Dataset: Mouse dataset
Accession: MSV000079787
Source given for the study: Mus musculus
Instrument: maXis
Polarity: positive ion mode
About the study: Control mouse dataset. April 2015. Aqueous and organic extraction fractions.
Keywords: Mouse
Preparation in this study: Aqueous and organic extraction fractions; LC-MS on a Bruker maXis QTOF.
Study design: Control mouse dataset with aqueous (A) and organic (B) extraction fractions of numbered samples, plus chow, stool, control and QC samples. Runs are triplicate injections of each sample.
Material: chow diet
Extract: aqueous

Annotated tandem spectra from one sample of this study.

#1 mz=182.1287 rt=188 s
• 96.055: 2.5
• 98.069: 1.2
• 110.069: 1.2
• 112.087: 1.3
• 112.112: 3.1
• 124.050: 83.0 C5H6N3O+ (loss of C4H10)
• 125.052: 4.4
• 125.967: 1.0
• 126.065: 18.2 C5H8N3O+ (loss of C4H8)
• 127.070: 1.2
• 138.065: 8.1 C6H8N3O+ (loss of C3H8)
• 139.074: 100.0 C6H9N3O+•
• 140.079: 17.3
• 141.083: 1.2
• 152.082: 4.5 C7H10N3O+ (loss of C2H6)
• 153.090: 2.2
• 154.134: 1.3
• 167.103: 1.2
• 182.129: 23.4 C9H16N3O+ (precursor)
Annotation: C9H16N3O+; most likely C9H15N3O as [M+H]+. No structure assigned.

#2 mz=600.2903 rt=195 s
• 110.073: 5.6
• 112.113: 4.6 C7H14N+
• 119.047: 9.1
• 129.101: 4.4 C6H13N2O+
• 147.044: 100.0 C9H7O2+
• 148.047: 15.2
• 176.043: 5.4
• 203.117: 6.6 C12H15N2O+
• 204.101: 49.5 C12H14NO2+
• 205.104: 4.4
• 229.154: 5.1 C11H21N2O3+
• 249.108: 6.8 C9H17N2O6+
• 274.192: 14.0
• 275.178: 7.9 C21H23+
• 292.203: 13.0
• 293.200: 6.4 C20H25N2+
• 318.180: 4.8 C17H24N3O3+
• 366.152: 9.9
• 367.157: 4.3
• 383.185: 4.9 C23H27O5+
• 413.234: 4.3
• 437.228: 13.1
• 438.235: 14.1 C25H32N3O4+
• 454.253: 32.1 C22H36N3O7+
• 455.253: 12.8
• 480.226: 4.3 C30H30N3O3+
• 583.262: 4.8 C31H39N2O9+ (loss of NH3)
• 600.289: 64.3 C31H42N3O9+ (precursor)
Annotation: C31H42N3O9+; most likely C31H41N3O9 as [M+H]+. No structure assigned.

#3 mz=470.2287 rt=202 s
• 117.032: 4.5
• 120.080: 2.5
• 129.101: 4.4
• 129.140: 7.1
• 135.045: 7.8
• 145.029: 5.7
• 145.067: 2.6
• 147.166: 3.0
• 148.084: 2.8
• 163.039: 85.5 C9H7O3+
• 164.042: 13.3
• 175.116: 3.9
• 192.102: 3.6
• 219.112: 6.7
• 220.096: 100.0 C12H14NO3+
• 221.100: 23.9
• 234.109: 4.4
• 237.121: 12.8
• 238.128: 5.0
• 255.064: 9.0
• 256.072: 3.4
• 284.058: 2.7
• 290.184: 3.0
• 291.169: 35.2 C16H23N2O3+
• 292.172: 7.7
• 308.196: 73.4 C16H26N3O3+
• 309.201: 16.5
• 470.223: 15.2 C25H32N3O6+ (precursor)
Annotation: [M+H]+ of C25H31N3O6. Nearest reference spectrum Di-caffeoyl-spermidine, O=C(C=Cc1ccc(O)c(O)c1)NCCCCNCCCNC(=O)C=Cc1ccc(O)c(O)c1; the fit is partial, so an isomer is as likely.

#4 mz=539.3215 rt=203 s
• 112.111: 14.3 C7H14N+
• 129.138: 36.0 C7H17N2+
• 130.142: 4.4
• 147.043: 53.6 C9H7O2+
• 148.048: 9.1
• 151.075: 11.7 C9H11O2+
• 155.118: 12.3 C8H15N2O+
• 191.070: 82.3 C11H11O3+
• 192.072: 10.2
• 204.100: 16.7 C12H14NO2+
• 214.191: 8.2 C11H24N3O+
• 229.200: 7.3 C11H25N4O+
• 247.145: 19.9 C14H19N2O2+
• 248.127: 38.0 C14H18NO3+
• 249.132: 7.2
• 255.067: 4.5
• 275.174: 13.2 C16H23N2O2+
• 319.200: 34.2 C18H27N2O3+
• 320.205: 11.6
• 339.020: 4.6
• 349.258: 5.5 C19H33N4O2+
• 360.226: 8.2 C20H30N3O3+
• 375.237: 32.0 C20H31N4O3+
• 376.246: 5.5 C22H34NO4+
• 393.285: 20.8 C21H37N4O3+
• 465.235: 6.4 C27H33N2O5+ (loss of C3H10N2)
• 522.294: 6.6 C30H40N3O5+ (loss of NH3)
• 539.321: 100.0 C30H43N4O5+ (precursor)
Annotation: C30H43N4O5+; most likely C30H42N4O5 as [M+H]+. No structure assigned.
Candidates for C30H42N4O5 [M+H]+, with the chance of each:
- COc1ccc(C=CC(=O)N2CCCCNCCCNC(c3ccc(O)cc3)CC(=O)NCCC2)cc1OC (in silico) (13%)
- not listed (87%)

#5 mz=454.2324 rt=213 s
• 96.046: 12.3
• 97.026: 14.1 C3H3N3O+•
• 114.066: 17.9 C4H8N3O+
• 120.078: 12.9
• 129.104: 17.7
• 135.044: 15.6 C8H7O2+
• 136.050: 12.8 C6H6N3O+
• 147.043: 58.4 C9H7O2+
• 148.044: 14.4
• 163.037: 70.1
• 163.109: 18.9 C9H13N3+•
• 186.119: 12.8
• 204.100: 53.7 C12H14NO2+
• 206.118: 14.0 C12H16NO2+
• 208.094: 15.9 C11H14NO3+
• 220.098: 100.0 C12H14NO3+
• 221.100: 36.0
• 226.117: 16.1 C10H16N3O3+
• 275.174: 14.2 C16H23N2O2+
• 276.174: 11.9 C20H22N+
• 277.190: 20.6 C16H25N2O2+
• 291.170: 13.1 C16H23N2O3+
• 292.199: 45.4 C16H26N3O2+
• 294.217: 33.2
• 308.197: 29.0 C16H26N3O3+
• 309.205: 20.3
• 370.188: 12.2
• 452.228: 20.9
Annotation: C25H32N3O5+; most likely C25H31N3O5 as [M+H]+. No structure assigned.

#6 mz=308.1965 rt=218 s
• 119.046: 7.0
• 130.062: 9.9
• 133.104: 8.3
• 145.028: 34.8 C9H5O2+
• 146.033: 9.8
• 147.044: 8.9 C9H7O2+
• 153.056: 8.2
• 159.092: 17.0 C10H11N2+
• 162.020: 9.7
• 163.038: 100.0 C9H7O3+
• 174.017: 7.2
• 174.043: 9.8
• 177.051: 14.7 C8H7N3O2+•
• 180.053: 7.2
• 181.049: 7.0
• 185.065: 7.0
• 185.132: 7.5 C14H17+
• 188.066: 8.3
• 189.074: 7.7
• 204.103: 7.6
• 215.135: 8.7
• 219.080: 7.2
• 220.096: 51.0 C12H14NO3+ (loss of C4H12N2)
• 228.111: 7.2 C13H14N3O+ (loss of C3H12O2)
• 243.086: 7.7
• 251.073: 8.7
• 262.191: 7.6 C15H24N3O+ (loss of CH2O2)
• 291.167: 7.0 C16H23N2O3+ (loss of NH3)
Annotation: Ion formula probably C16H26N3O3+.

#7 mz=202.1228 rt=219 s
• 130.064: 3.2
• 131.072: 5.8
• 144.081: 2.6
• 145.088: 15.0 C10H11N+•
• 146.096: 7.1 C10H12N+ (loss of C3H4O)
• 158.059: 1.3
• 159.068: 7.9
• 173.083: 4.7
• 174.092: 100.0 C11H12NO+ (loss of C2H4)
• 175.094: 11.3
• 202.122: 13.4 C13H16NO+ (precursor)
Annotation: C13H16NO+; most likely C13H15NO as [M+H]+. No structure assigned. Likely class: Quinolines and derivatives.
Candidates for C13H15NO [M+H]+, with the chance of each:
- 6-ethoxy-2,4-dimethylquinoline, CCOc1ccc2nc(C)cc(C)c2c1 (53%)
- not listed (47%)

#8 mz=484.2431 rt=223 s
• 117.032: 7.7
• 129.101: 5.6
• 129.138: 5.7
• 135.043: 6.7
• 145.028: 43.8
• 146.166: 4.8
• 147.043: 4.8
• 149.057: 5.2
• 163.038: 41.2 C9H7O3+
• 164.041: 8.8
• 177.054: 100.0 C10H9O3+
• 178.057: 14.7
• 220.096: 54.2 C12H14NO3+
• 221.099: 5.6
• 234.111: 46.3
• 235.112: 7.9
• 237.123: 6.1
• 248.129: 7.0
• 251.139: 8.9
• 291.170: 20.7 C16H23N2O3+
• 292.173: 3.8
• 305.185: 18.8
• 308.196: 41.7 C16H26N3O3+
• 309.198: 8.2
• 322.211: 35.1 C17H28N3O3+
• 323.212: 7.0
• 467.213: 4.9
• 484.243: 17.7 C26H34N3O6+ (precursor)
Annotation: C26H33N3O6, [M+H]+: Caffeoyl,feruloyl-spermidine or an isomer (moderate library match). COc1cc(C=CC(=O)NCCCCNCCCNC(=O)C=Cc2ccc(O)c(O)c2)ccc1O

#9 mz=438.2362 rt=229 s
• 123.042: 4.8
• 129.136: 5.4
• 147.044: 100.0 C9H7O2+
• 148.047: 10.6
• 184.075: 10.5
• 201.054: 33.2
• 202.055: 4.9
• 203.117: 5.6 C12H15N2O+
• 204.101: 96.5 C12H14NO2+
• 205.106: 23.3
• 221.126: 7.1 C12H17N2O2+
• 222.129: 6.7 C16H16N+
• 256.057: 12.7
• 265.082: 7.1
• 273.074: 7.1
• 274.081: 13.1
• 275.173: 21.6 C16H23N2O2+
• 276.176: 7.3
• 277.193: 5.8
• 291.064: 6.3
• 292.200: 75.5 C16H26N3O2+
• 293.201: 13.0
• 297.112: 4.7
• 310.171: 4.8
• 323.089: 35.4
• 324.095: 10.9
• 421.221: 5.2
• 422.158: 8.7
Annotation: [M+H]+ of C25H31N3O4. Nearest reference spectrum Dicoumaroyl Spermidine, N(CCCCNCCCNC(=O)C=Cc1ccc(O)cc1)C(=O)C=Cc1ccc(O)cc1; the fit is partial, so an isomer is as likely. Belongs to Benzenoids > Benzene and substituted derivatives.

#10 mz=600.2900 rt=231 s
• 147.044: 100.0 C9H7O2+
• 150.092: 26.2 C9H12NO+
• 180.101: 32.4 C10H14NO2+
• 181.048: 70.2 C9H9O4+
• 198.111: 32.6 C10H16NO3+
• 204.100: 99.2 C12H14NO2+
• 205.104: 24.5
• 216.121: 44.2 C10H18NO4+
• 234.132: 49.2 C10H20NO5+
• 255.163: 17.9 C17H21NO+•
• 273.157: 56.4 C16H21N2O2+
• 274.161: 17.5
• 275.174: 51.4 C16H23N2O2+
• 292.202: 22.1
• 370.216: 35.5
• 382.212: 24.6 C22H28N3O3+
• 400.224: 33.3
• 418.229: 31.9
• 438.238: 20.2 C25H32N3O4+
• 454.252: 21.2 C22H36N3O7+
• 516.245: 43.0 C30H34N3O5+ (loss of CH8O4)
• 517.250: 23.7 C27H37N2O8+ (loss of C4H5NO)
• 528.245: 21.3
• 546.254: 66.0
• 547.259: 25.5
• 564.272: 19.9 C31H38N3O7+ (loss of 2 H2O)
• 582.280: 29.7 C31H40N3O8+ (loss of H2O)
• 600.291: 50.1 C31H42N3O9+ (precursor)
Annotation: C31H42N3O9+; most likely C31H41N3O9 as [M+H]+. No structure assigned.
Candidates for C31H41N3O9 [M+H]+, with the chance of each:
- O=C(C=Cc1ccc(O)cc1)NCCCN(CCCCNCC(=O)C(O)C(O)C(O)CO)C(=O)C=Cc1ccc(O)cc1 (in silico) (14%)
- not listed (86%)

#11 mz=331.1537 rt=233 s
• 91.053: 32.3 C7H7+
• 129.069: 29.7 C10H9+
• 137.058: 100.0 C8H9O2+
• 145.025: 35.2
• 149.060: 39.4 C9H9O2+
• 151.075: 40.9 C9H11O2+
• 157.065: 28.0 C11H9O+
• 161.057: 41.6
• 163.076: 39.6 C10H11O2+
• 165.066: 27.0
• 167.085: 29.7 C13H11+
• 168.084: 38.0
• 177.085: 28.7
• 193.065: 47.3
• 193.101: 45.8 C15H13+
• 195.080: 81.9 C14H11O+
• 210.064: 27.4
• 221.091: 38.4
• 223.077: 27.6
• 225.091: 54.7 C15H13O2+
• 227.106: 76.8 C15H15O2+
• 253.084: 61.2 C16H13O3+ (loss of C3H10O2)
• 253.119: 82.9 C17H17O2+ (loss of C2H6O3)
• 254.089: 30.0
• 254.121: 27.6
• 255.099: 38.4 C16H15O3+ (loss of C3H8O2)
• 269.078: 27.8
• 285.111: 74.1 C17H17O4+ (loss of C2H6O)
Annotation: C19H23O5+; most likely C19H22O5 as [M+H]+. No structure assigned.

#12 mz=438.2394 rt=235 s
• 112.111: 1.5
• 119.049: 9.6 C8H7O+ from *C=Cc1ccc(O)cc1
• 129.138: 1.7 C7H17N2+
• 146.165: 1.4 C7H20N3+
• 147.044: 100.0 C9H7O2+ coumaroyl acylium
• 148.047: 9.2
• 155.117: 2.0
• 203.117: 6.2 C12H15N2O+
• 204.102: 82.8 C12H14NO2+ from *CCCNC(=O)C=Cc1ccc(O)cc1
• 205.105: 11.3
• 218.116: 4.0
• 221.128: 8.2 C12H17N2O2+ from *NCCCNC(=O)C=Cc1ccc(O)cc1
• 274.190: 4.4 C16H24N3O+
• 275.176: 21.3 C16H23N2O2+
• 276.178: 3.5
• 292.202: 52.3
• 293.204: 8.0
• 421.209: 1.9 C25H29N2O4+ (loss of NH3)
• 438.238: 9.6 C25H32N3O4+ (precursor)
Annotation: [M+H]+, C25H31N3O4, N(CCCCNCCCNC(=O)C=Cc1ccc(O)cc1)C(=O)C=Cc1ccc(O)cc1, Dicoumaroyl Spermidine [level 2] Isomers are not excluded.

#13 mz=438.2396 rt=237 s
• 91.054: 1.0
• 112.113: 1.4
• 119.049: 10.9 C8H7O+ from *C=Cc1ccc(O)cc1
• 129.138: 1.7 C7H17N2+
• 146.164: 1.6 C7H20N3+
• 147.044: 100.0 C9H7O2+ coumaroyl acylium
• 148.047: 9.6
• 155.118: 1.5
• 172.144: 1.0 C8H18N3O+
• 176.106: 1.0
• 203.117: 5.8 C12H15N2O+
• 204.102: 83.3 C12H14NO2+ from *CCCNC(=O)C=Cc1ccc(O)cc1
• 205.105: 10.4
• 218.116: 4.3
• 221.128: 6.3 C12H17N2O2+ from *NCCCNC(=O)C=Cc1ccc(O)cc1
• 222.131: 1.0
• 274.190: 4.8 C16H24N3O+
• 275.176: 19.9 C16H23N2O2+
• 276.178: 3.2
• 292.202: 42.0 C16H26N3O2+
• 293.204: 6.5
• 421.211: 2.3 C25H29N2O4+ (loss of NH3)
• 438.238: 9.6 C25H32N3O4+ (precursor)
Annotation: Level 2: Dicoumaroyl Spermidine | C25H31N3O4 | [M+H]+ | O=C(C=Cc1ccc(O)cc1)NCCCCNCCCNC(=O)C=Cc1ccc(O)cc1

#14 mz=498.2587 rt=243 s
• 117.033: 5.1
• 120.079: 1.6
• 129.101: 1.3
• 129.136: 2.9
• 134.038: 1.2
• 145.028: 20.1 C9H5O2+
• 146.032: 3.3
• 147.042: 2.3
• 149.059: 3.3
• 155.115: 1.7
• 177.054: 100.0 C10H9O3+ feruloyl acylium
• 178.057: 10.8
• 179.061: 1.3
• 206.116: 2.1
• 233.125: 5.6
• 234.112: 41.6 C13H16NO3+ from *CCCNC(=O)C=Cc1ccc(O)c(OC)c1
• 235.115: 7.2
• 248.126: 2.7
• 251.139: 4.9
• 271.064: 1.3
• 304.202: 3.2
• 305.186: 14.4 C17H25N2O3+
• 306.188: 2.7
• 322.211: 32.1 C17H28N3O3+
• 323.216: 7.3
• 324.218: 1.9
• 481.227: 1.3
• 498.259: 13.0 C27H36N3O6+ (precursor)
Annotation: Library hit: Di-feruloyl-spermidine; C27H35N3O6; [M+H]+; c1cc(C=CC(=O)NCCCCNCCCNC(=O)C=Cc2ccc(O)c(OC)c2)cc(OC)c1O. Regioisomers cannot be ruled out by MS2.

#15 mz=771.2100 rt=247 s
• 129.102: 5.2
• 171.077: 7.0
• 175.039: 12.9 C10H7O3+
• 207.065: 100.0 C11H11O4+
• 208.067: 10.2
• 249.076: 7.1 C13H13O5+
• 255.064: 48.0 C15H11O4+
• 256.068: 7.0
• 283.060: 9.3 C16H11O5+
• 301.070: 8.8 C16H13O6+
• 313.068: 4.9 C17H13O6+
• 337.070: 6.6 C19H13O6+
• 353.033: 4.9 C11H13O13+
• 367.079: 8.3 C20H15O7+
• 369.116: 8.6 C17H21O9+
• 379.079: 5.1 C21H15O7+
• 385.088: 4.9 C20H17O8+
• 391.081: 7.9 C22H15O7+
• 455.069: 6.3
• 503.116: 6.5 C24H23O12+
• 585.138: 5.1
• 615.143: 5.3
• 651.166: 8.0 C33H31O14+
• 681.178: 13.3 C34H33O15+ (loss of C3H6O3)
• 705.179: 14.1 C36H33O15+ (loss of CH6O3)
• 706.175: 7.7
• 735.188: 9.9 C37H35O16+ (loss of 2 H2O)
• 736.183: 5.1
Annotation: Composition C37H39O18+; not identified further.

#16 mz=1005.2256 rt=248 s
• 129.103: 1.0
• 255.065: 100.0 C15H11O4+
• 256.068: 15.6
• 257.070: 2.7
• 301.071: 2.0
• 503.117: 39.6 C24H23O12+
• 504.120: 10.5
• 505.125: 2.3
Annotation: Composition C48H45O24+; not identified further.
Candidates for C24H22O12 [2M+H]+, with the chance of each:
- Malonyldaidzin, O=C(O)CC(=O)OCC1OC(Oc2ccc3c(=O)c(-c4ccc(O)cc4)coc3c2)C(O)C(O)C1O (30%)
- O=C(O)CC(=O)OCC1OC(Oc2cc(O)c3c(=O)cc(-c4ccccc4)oc3c2)C(O)C(O)C1O (4%)
- not listed (66%)

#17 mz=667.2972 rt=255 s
• 110.072: 20.7 C5H8N3+
• 129.100: 21.1
• 136.075: 13.3 C8H10NO+
• 140.071: 13.7 C7H10NO2+
• 141.065: 11.1 C6H9N2O2+
• 166.086: 21.1 C9H12NO2+
• 173.128: 10.3 C8H17N2O2+
• 209.091: 12.6 C10H13N2O3+
• 215.141: 11.2
• 309.123: 13.8 C18H17N2O3+
• 311.138: 18.7 C18H19N2O3+
• 313.116: 21.1 C17H17N2O4+
• 337.118: 100.0 C19H17N2O4+
• 338.124: 45.8 C16H20NO7+
• 339.133: 36.9 C19H19N2O4+
• 369.143: 38.3 C20H21N2O5+
• 370.152: 24.4 C23H20N3O2+
• 371.159: 16.8 C20H23N2O5+
• 452.215: 33.6 C25H30N3O5+
• 478.196: 50.3 C26H28N3O6+
• 479.201: 31.2
• 494.181: 15.3 C27H28NO8+
• 510.221: 58.4 C27H32N3O7+
• 511.223: 16.1
• 622.025: 24.2
• 635.269: 34.0 C33H39N4O9+ (loss of CH4O)
• 636.273: 21.0 C33H40N4O9+•
• 667.288: 10.7 C34H43N4O10+ (precursor)
Annotation: C34H43N4O10+; most likely C34H42N4O10 as [M+H]+. No structure assigned. Likely class: Tetrapyrroles and derivatives.
Candidates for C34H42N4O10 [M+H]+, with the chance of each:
- COC(=O)C1C(=O)c2c([nH]c(CC3NC(=O)C(C)=C3CCO)c2C)C1c1[nH]c(CC2NC(=O)C(C(O)CO)=C2C)c(C)c1CCC(=O)O (in silico) (16%)
- not listed (84%)

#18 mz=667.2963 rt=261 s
• 140.069: 7.5 C7H10NO2+
• 166.085: 9.6 C9H12NO2+
• 309.121: 5.1 C18H17N2O3+
• 310.129: 6.5 C15H20NO6+
• 311.139: 15.0 C18H19N2O3+
• 312.150: 6.2
• 313.117: 8.1 C17H17N2O4+
• 337.118: 100.0 C19H17N2O4+
• 338.123: 54.2 C16H20NO7+
• 339.130: 26.9
• 340.136: 5.7
• 369.144: 22.6 C20H21N2O5+
• 370.149: 15.1 C17H24NO8+
• 371.155: 11.6 C15H23N4O7+
• 452.216: 28.2 C25H30N3O5+
• 453.222: 8.1
• 476.180: 5.1 C26H26N3O6+
• 478.195: 45.6 C26H28N3O6+
• 479.198: 11.3
• 480.200: 5.4
• 496.206: 5.2 C26H30N3O7+
• 510.223: 42.7
• 511.226: 13.2
• 615.237: 5.2
• 617.259: 5.7 C33H37N4O8+ (loss of CH6O2)
• 635.271: 15.3 C33H39N4O9+ (loss of CH4O)
• 636.275: 6.9
• 667.295: 7.4 C34H43N4O10+ (precursor)
Annotation: C34H43N4O10+; most likely C34H42N4O10 as [M+H]+. No structure assigned. Likely class: Tetrapyrroles and derivatives.
Candidates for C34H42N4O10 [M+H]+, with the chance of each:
- COC(=O)C1C(=O)c2c([nH]c(CC3NC(=O)C(C)=C3CCO)c2C)C1c1[nH]c(CC2NC(=O)C(C(O)CO)=C2C)c(C)c1CCC(=O)O (in silico) (16%)
- not listed (84%)

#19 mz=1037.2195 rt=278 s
• 271.060: 100.0 C15H11O5+
• 272.063: 19.0
• 273.066: 2.1
• 433.114: 1.7
• 519.112: 53.9
• 520.115: 16.4
• 521.115: 2.9
Annotation: Composition C48H45O26+; not identified further.

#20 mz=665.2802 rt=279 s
• 140.070: 26.3 C7H10NO2+
• 174.054: 10.6 C10H8NO2+
• 204.065: 50.6 C11H10NO3+
• 206.079: 22.6
• 285.123: 23.6 C16H17N2O3+
• 303.132: 43.5 C16H19N2O4+
• 304.137: 12.2
• 313.117: 57.0 C17H17N2O4+
• 314.123: 8.9
• 345.144: 33.9 C18H21N2O5+
• 406.174: 10.0 C23H24N3O4+
• 415.149: 10.0
• 416.156: 14.9
• 417.157: 8.5
• 433.158: 10.7
• 434.169: 11.6 C24H24N3O5+
• 447.177: 9.6
• 456.155: 9.5
• 474.165: 79.7
• 475.170: 82.8
• 476.175: 28.7
• 506.185: 15.8
• 507.188: 12.1
• 615.243: 100.0 C33H35N4O8+ (loss of CH6O2)
• 616.245: 43.1
• 617.247: 10.6
• 622.029: 12.5
• 647.266: 9.9 C34H39N4O9+ (loss of H2O)
Annotation: C34H41N4O10+; most likely C34H40N4O10 as [M+H]+. No structure assigned. Likely class: Tetrapyrroles and derivatives.
